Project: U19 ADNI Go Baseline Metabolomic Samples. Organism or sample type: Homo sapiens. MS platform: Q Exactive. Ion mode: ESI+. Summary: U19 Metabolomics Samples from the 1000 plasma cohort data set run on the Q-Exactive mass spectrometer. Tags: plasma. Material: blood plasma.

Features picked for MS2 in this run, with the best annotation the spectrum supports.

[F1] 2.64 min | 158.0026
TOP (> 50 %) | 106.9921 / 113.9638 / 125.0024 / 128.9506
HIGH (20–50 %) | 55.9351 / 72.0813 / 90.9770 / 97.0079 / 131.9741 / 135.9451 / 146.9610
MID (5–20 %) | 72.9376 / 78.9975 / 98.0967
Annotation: Not annotated.

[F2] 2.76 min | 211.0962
TOP (> 50 %) | 165.0907 [C10H13O2+ (loss of CH2O2)]
HIGH (20–50 %) | 80.9482 / 193.0855 [C11H13O3+ (loss of H2O)]
MID (5–20 %) | 55.0185 [C3H3O+] / 72.0812 / 82.9453 / 83.0221 / 88.0760 / 96.0809 / 98.0968 / 141.1386 / 151.1115 / 166.0939 / 167.1541
Annotation: Ion C11H15O4+, likely [M+H]+ of C11H14O4; structure open. Estimated probability 0.98.

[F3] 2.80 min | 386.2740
TOP (> 50 %) | 59.0498 [C3H7O+] / 89.0601 [C4H9O2+] / 133.0857 [C6H13O3+] / 163.0387
HIGH (20–50 %) | 103.0757 [C5H11O2+] / 147.1016 [C7H15O3+]
MID (5–20 %) | 80.9484 / 87.0447 [C4H7O2+] / 90.9772 / 125.8511 / 191.1271 [C9H19O4+] / 195.0651 / 255.9559 / 369.2468
Annotation: Ion C17H40NO8+, likely [M+NH4]+ of C17H36O8; structure open. Class: Organooxygen compounds. Estimated probability 0.94.
